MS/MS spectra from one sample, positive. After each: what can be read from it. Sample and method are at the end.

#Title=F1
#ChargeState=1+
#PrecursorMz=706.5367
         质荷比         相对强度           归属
    706.5377           28 C38H77NO8P+ (precursor)
    184.0738          999 C5H15NO4P+
    125.0003          202   C2H6O4P+
    104.1076           19
     98.9847           28
     86.0971          306    C5H12N+
     71.0737           31
     60.0816           55    C3H10N+
END
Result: phosphatidylcholine; PC 30:0; C38H76NO8P; [M+H]+. Only the total of carbons and double bonds is known. Eluted at 251 s.

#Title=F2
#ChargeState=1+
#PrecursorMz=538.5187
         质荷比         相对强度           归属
    520.5106          144 C34H66NO2+
    282.2795          100  C18H36NO+
    264.2689          999   C18H34N+
    252.2691           80   C17H34N+
     96.0815           52    C6H10N+
     95.0860           32
     82.0658          188     C5H8N+
     81.0704           32
     67.0551           44      C5H7+
     56.0503           37
END
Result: Fragments are those of a ceramide. Mass fits Cer 18:1;O2/16:0, C34H67NO3, as [M+H]+. Eluted at 246 s.

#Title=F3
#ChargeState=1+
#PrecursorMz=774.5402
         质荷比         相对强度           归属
    390.2773          284 C20H41NO4P+
    385.2743          999
    184.0738          223 C5H15NO4P+
    105.0704          185      C8H9+
     95.0862          178     C7H11+
     93.0705          225      C7H9+
     91.0549          369      C7H7+
     81.0706          247      C6H9+
     79.0550          281      C6H7+
     67.0550          348      C5H7+
END
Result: The ion is C45H77NO7P+. Likely class: Glycerophospholipids. Estimated probability 0.94. Eluted at 234 s.

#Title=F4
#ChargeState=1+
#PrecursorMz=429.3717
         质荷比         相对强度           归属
    429.3724          722 C29H49O2+ (precursor)
    219.1389           87  C14H19O2+
    191.1077          123  C12H15O2+
    177.0914          112  C11H13O2+
    165.0914          999  C10H13O2+
    163.1122          218   C11H15O+
    149.0964          166   C10H13O+
     85.1021          101     C6H13+
     71.0864          119     C5H11+
     57.0708          197      C4H9+
END
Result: The ion is C29H49O2+. Likely class: Prenol lipids. Estimated probability 0.98. Eluted at 231 s.
Ranked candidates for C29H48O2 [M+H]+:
  Cc1c(C)c2c(c(C)c1O)CCC(C)(C=CCC(C)CCCC(C)CCCC(C)C)O2, p=0.26
  not listed, p=0.74

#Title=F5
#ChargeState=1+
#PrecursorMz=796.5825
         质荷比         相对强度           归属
    796.5902           20 C45H83NO8P+ (precursor)
    655.5642           28
    184.0738          999 C5H15NO4P+
    125.0003          189   C2H6O4P+
    104.1078           22
     98.9847           28
     86.0971          293    C5H12N+
     71.0738           33
     60.0817           62    C3H10N+
END
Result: The ion is C45H83NO8P+. Estimated probability 0.94. Eluted at 237 s.

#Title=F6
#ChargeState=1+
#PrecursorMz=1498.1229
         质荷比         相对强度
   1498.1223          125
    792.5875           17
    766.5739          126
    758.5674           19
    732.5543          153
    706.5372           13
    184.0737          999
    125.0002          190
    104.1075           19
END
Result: No annotation. Eluted at 237 s.

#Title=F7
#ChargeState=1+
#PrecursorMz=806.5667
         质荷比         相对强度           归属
    806.5703           21 C46H81NO8P+ (precursor)
    184.0738          999 C5H15NO4P+
    125.0002          215   C2H6O4P+
    104.1076           18
     98.9847           36
     86.0971          310    C5H12N+
     71.0737           37
     60.0816           58    C3H10N+
END
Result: phosphatidylcholine; PC 38:6; C46H80NO8P; [M+H]+. Eluted at 249 s.

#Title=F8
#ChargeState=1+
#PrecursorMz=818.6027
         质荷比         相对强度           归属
    818.6059           24 C48H85NO7P+ (precursor)
    677.5500           22
    185.0770           17
    184.0738          999 C5H15NO4P+
    125.0003          247   C2H6O4P+
    104.1076           39
     98.9848           38
     86.0971          378    C5H12N+
     71.0738           41
     60.0816           86    C3H10N+
END
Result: Level 3: PC O-40:7 | C48H84NO7P | [M+H]+. Only the total of carbons and double bonds is known. Eluted at 245 s.

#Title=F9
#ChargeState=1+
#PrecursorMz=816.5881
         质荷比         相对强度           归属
    816.5871           14 C48H83NO7P+ (precursor)
    675.5360           11
    185.0780           30
    184.0738          999 C5H15NO4P+
    125.0003          225   C2H6O4P+
    104.1077           21
     98.9848           36
     86.0971          300    C5H12N+
     71.0739           29
     60.0817           50    C3H10N+
END
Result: Lipid: PC O-40:8 (C48H82NO7P, [M+H]+). Only the total of carbons and double bonds is known. Eluted at 233 s.

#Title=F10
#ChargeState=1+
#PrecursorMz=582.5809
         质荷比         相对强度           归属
    582.5826          999 C37H76NO3+ (precursor)
    311.2948          533  C20H39O2+
    298.3110          270  C19H40NO+
    102.0919           61
     88.0764          378
     71.0862          110     C5H11+
     70.0657          157
     69.9290          104
     69.0707           58      C5H9+
     57.0708          175      C4H9+
END
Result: The ion is C37H76NO3+. Estimated probability 0.98. Eluted at 242 s.

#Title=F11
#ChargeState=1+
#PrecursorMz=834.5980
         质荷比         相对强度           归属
    834.6007           21 C48H85NO8P+ (precursor)
    184.0738          999 C5H15NO4P+
    125.0002          218   C2H6O4P+
    104.1076           21
     98.9848           34
     86.0971          314    C5H12N+
     71.0737           37
     60.0816           57    C3H10N+
END
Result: PC 40:6, C48H84NO8P, [M+H]+; phosphatidylcholine by its class-specific fragments. Eluted at 250 s.

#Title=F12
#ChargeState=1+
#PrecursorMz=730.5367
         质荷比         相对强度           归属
    730.5375           24 C40H77NO8P+ (precursor)
    184.0738          999 C5H15NO4P+
    125.0002          183   C2H6O4P+
    104.1076           18
     98.9847           27
     86.0971          265    C5H12N+
     71.0737           30
     60.0816           49    C3H10N+
END
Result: phosphatidylcholine; PC 32:2; C40H76NO8P; [M+H]+. Eluted at 236 s.

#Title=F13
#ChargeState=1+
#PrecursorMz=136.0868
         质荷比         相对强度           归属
    136.0874          999 C7H10N3+ (precursor)
    114.9016           34
    109.0767          494    C6H9N2+
    109.0115           38
     96.0688          336
     95.0611          279    C5H7N2+
     91.0549           78
     68.0503           93     C4H6N+
     54.0347          103     C3H4N+
END
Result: The ion is C7H10N3+. Estimated probability 1.00. Eluted at 243 s.

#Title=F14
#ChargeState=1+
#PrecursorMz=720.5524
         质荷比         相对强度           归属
    720.5546           22 C39H79NO8P+ (precursor)
    185.0770           15
    184.0738          999 C5H15NO4P+
    125.0002          200   C2H6O4P+
    104.1076           18
     98.9847           27
     86.0971          293    C5H12N+
     71.0737           28
     60.0816           59    C3H10N+
END
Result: Fragments are those of a phosphatidylcholine. Mass fits PC 31:0, C39H78NO8P, as [M+H]+. Only the total of carbons and double bonds is known. Eluted at 249 s.

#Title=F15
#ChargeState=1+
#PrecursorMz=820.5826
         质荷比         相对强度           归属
    820.5845           21 C47H83NO8P+ (precursor)
    198.0890           12
    185.0771           13
    184.0738          999 C5H15NO4P+
    125.0002          195   C2H6O4P+
    104.1075           32
     98.9848           26
     86.0971          301    C5H12N+
     71.0738           37
     60.0816           50    C3H10N+
END
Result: The ion is C47H83NO8P+. Estimated probability 0.99. Eluted at 232 s.

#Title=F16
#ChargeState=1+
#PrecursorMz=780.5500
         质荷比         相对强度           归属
    780.5522           87 C42H80NNaO8P+ (precursor)
    721.4786           61 C39H71NaO8P+
    597.4866          102
    184.0738          999
    146.9821          178 C2H5NaO4P+
    125.0002          206
     86.0971          441    C5H12N+
     81.0706           61      C6H9+
     67.0551           61      C5H7+
     60.0816           58    C3H10N+
END
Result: The ion is C42H80NNaO8P+. This ion alone may not settle the call. Estimated probability 0.97. Eluted at 237 s.

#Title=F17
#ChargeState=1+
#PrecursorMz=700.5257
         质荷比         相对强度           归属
    364.2603          341
    337.2740          999  C21H37O3+
    266.2844          125   C18H36N+
    264.2690          111   C18H34N+
     95.0862          249     C7H11+
     93.0705          148      C7H9+
     81.0707          316      C6H9+
     69.0706          239      C5H9+
     67.0551          305      C5H7+
     55.0551          159      C4H7+
END
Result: Ion C39H75NO7P+, likely [M+H]+ of C39H74NO7P; structure open. Likely class: Glycerophospholipids. Estimated probability 0.98. Eluted at 248 s.

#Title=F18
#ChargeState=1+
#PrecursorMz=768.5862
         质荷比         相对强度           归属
    627.5350          257  C41H71O4+
    341.3052           96  C21H41O3+
    184.0737          999 C5H15NO4P+
    125.0002          222   C2H6O4P+
     95.0861           80     C7H11+
     91.0549          101      C7H7+
     86.0971          346    C5H12N+
     81.0706           68      C6H9+
     67.0550           81      C5H7+
     57.0707           88      C4H9+
END
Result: ether phosphatidylcholine; PC O-36:4; C44H82NO7P; [M+H]+. Sum composition; the individual chains are not resolved. Eluted at 250 s.

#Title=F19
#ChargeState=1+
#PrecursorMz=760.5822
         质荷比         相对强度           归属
    760.5831           19 C42H83NO8P+ (precursor)
    185.0771           24
    184.0738          999 C5H15NO4P+
    125.0002          207   C2H6O4P+
    104.1076           30
     98.9848           32
     86.0971          293    C5H12N+
     71.0737           31
     60.0816           61    C3H10N+
END
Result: phosphatidylcholine; PC 34:1; C42H82NO8P; [M+H]+. Eluted at 231 s.

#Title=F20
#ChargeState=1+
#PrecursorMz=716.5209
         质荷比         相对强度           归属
    575.5043          999  C37H67O4+
    184.0738          395 C5H15NO4P+
    109.1015           97     C8H13+
     95.0861          301     C7H11+
     86.0971          134    C5H12N+
     81.0706          307      C6H9+
     71.0863          131     C5H11+
     69.0707          127      C5H9+
     67.0550          277      C5H7+
     57.0708          185      C4H9+
END
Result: The ion is C39H75NO8P+. Estimated probability 1.00. Eluted at 235 s.

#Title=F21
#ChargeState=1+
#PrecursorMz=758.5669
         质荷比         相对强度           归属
    758.5703           16 C42H81NO8P+ (precursor)
    184.0738          999 C5H15NO4P+
    125.0002          164   C2H6O4P+
    104.1076           18
     98.9847           24
     86.0971          235    C5H12N+
     71.0737           25
     60.0816           49    C3H10N+
END
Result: [M+H]+ of PC 34:2, C42H80NO8P (rule-based lipid annotation). Eluted at 249 s.

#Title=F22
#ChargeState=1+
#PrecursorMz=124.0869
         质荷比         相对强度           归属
    124.0874          999 C6H10N3+ (precursor)
    112.0098           35
     83.0611          107    C4H7N2+
     74.0758           36
END
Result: The ion is C6H10N3+. Estimated probability 0.99. Eluted at 235 s.

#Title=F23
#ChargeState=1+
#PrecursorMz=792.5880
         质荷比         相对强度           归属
    651.5356          230
    184.0738          999 C5H15NO4P+
    125.0002          191   C2H6O4P+
     95.0862           38
     91.0548           56      C7H7+
     86.0971          278    C5H12N+
     81.0706           39
     67.0551           49      C5H7+
     60.0817           56    C3H10N+
     57.0707           41      C4H9+
END
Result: ether phosphatidylcholine; PC O-38:6; C46H82NO7P; [M+H]+. Only the total of carbons and double bonds is known. Eluted at 241 s.

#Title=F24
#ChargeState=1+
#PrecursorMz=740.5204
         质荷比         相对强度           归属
    599.5044          999  C39H67O4+
    313.2741          409  C19H37O3+
    184.0737          195 C5H15NO4P+
     95.0862          256     C7H11+
     91.0549          346      C7H7+
     81.0706          256      C6H9+
     79.0550          171      C6H7+
     71.0863          183     C5H11+
     67.0551          297      C5H7+
     57.0708          288      C4H9+
END
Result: The ion is C41H75NO8P+. Likely class: Glycerophospholipids. Estimated probability 1.00. Eluted at 232 s.

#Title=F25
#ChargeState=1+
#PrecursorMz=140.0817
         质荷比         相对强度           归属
    140.0822          497 C6H10N3O+ (precursor)
    122.0717          481    C6H8N3+
    116.9725           55
     99.0559          261   C4H7N2O+
     98.0719          999    C4H8N3+
     95.0610           26
     71.0612           52    C3H7N2+
     58.0296          232    C2H4NO+
     57.9357           26
     57.0456          106    C2H5N2+
END
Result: Ion C6H10N3O+, likely [M+H]+ of C6H9N3O; structure open. Estimated probability 0.99. Eluted at 236 s.
Ranked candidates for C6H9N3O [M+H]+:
  N-(1-methylpyrazol-4-yl)acetamide, CC(=O)Nc1cnn(C)c1, p=0.07
  N-(2-methyl-1H-imidazol-5-yl)acetamide, CC(=O)Nc1cnc(C)[nH]1, p=0.06
  not listed, p=0.87

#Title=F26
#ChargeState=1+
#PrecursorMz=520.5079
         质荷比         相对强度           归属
    520.5103          112 C34H66NO2+ (precursor)
    282.2796           87  C18H36NO+
    264.2690          999   C18H34N+
    252.2689           80   C17H34N+
     96.0815           51    C6H10N+
     82.0658          184     C5H8N+
     81.0707           44      C6H9+
     79.0550           36
     67.0551           35
     56.0504           37
END
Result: Cer 18:1;O2/16:0, C34H67NO3, [M+H-H2O]+; ceramide by its class-specific fragments. Double-bond positions are not determined. Eluted at 246 s.

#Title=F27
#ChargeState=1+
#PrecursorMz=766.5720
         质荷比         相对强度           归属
    625.5189           73 C34H74O7P+
    184.0738          999 C5H15NO4P+
    125.0002          225   C2H6O4P+
     98.9848           39
     95.0861           24
     91.0549           31
     86.0971          337    C5H12N+
     71.0737           39
     67.0550           28
     60.0816           62    C3H10N+
END
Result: [M+H]+ of PC O-36:5, C44H80NO7P (rule-based lipid annotation). Eluted at 236 s.

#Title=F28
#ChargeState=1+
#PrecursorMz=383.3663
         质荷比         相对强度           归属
    383.3685          999 C28H47+ (precursor)
    161.1328          300    C12H17+
    147.1172          397    C11H15+
    135.1172          267    C10H15+
    109.1018          295     C8H13+
    107.0861          189     C8H11+
    105.0707          175      C8H9+
     95.0862          323     C7H11+
     93.0705          182      C7H9+
     81.0707          431      C6H9+
END
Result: The ion is C28H47+. Estimated probability 1.00. Eluted at 240 s.
Ranked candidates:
  Campesterol, CC(C)C(C)CCC(C)C1CCC2C3CC=C4CC(O)CCC4(C)C3CCC12C as [M+H-H2O]+, p=0.26
  6alpha-hydroxycampestanol, CC(C)C(C)CCC(C)C1CCC2C3CC(O)C4CC(O)CCC4(C)C3CCC12C as [M+H-2H2O]+, p=0.04
  not listed, p=0.70

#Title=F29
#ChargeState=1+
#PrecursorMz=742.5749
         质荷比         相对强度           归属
    601.5189          141
    184.0738          999 C5H15NO4P+
    125.0003          210   C2H6O4P+
     98.9848           28
     95.0862           35
     86.0971          317    C5H12N+
     81.0706           49      C6H9+
     71.0738           34
     67.0551           51      C5H7+
     60.0816           58    C3H10N+
END
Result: Level 3: PC O-34:3 | C42H80NO7P | [M+H]+. Sum composition; the individual chains are not resolved. Eluted at 243 s.

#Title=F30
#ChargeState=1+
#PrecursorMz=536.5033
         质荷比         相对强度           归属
    518.4938          146 C34H64NO2+
    280.2632           79
    262.2533          999   C18H32N+
    250.2534           79   C17H32N+
     96.0814           39
     95.0863           45     C7H11+
     82.0659          150     C5H8N+
     81.0705           48      C6H9+
     67.0550           61      C5H7+
     55.0550           48      C4H7+
END
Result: Ion C34H66NO3+, likely [M+H]+ of C34H65NO3; structure open. Likely class: Sphingolipids. Estimated probability 0.97. Eluted at 235 s.

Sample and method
Source: Mus musculus
MS platform: Q Exactive Plus
Run details: material: lung tissue; treatment: uninfected control; extract: methanol-water then dichloromethane-methanol; health: healthy; latitude and longitude as deposited: 35.19 N, 97.44 W; method: C8 reverse phase, positive polarity, ddMS2, Q Exactive Plus
Data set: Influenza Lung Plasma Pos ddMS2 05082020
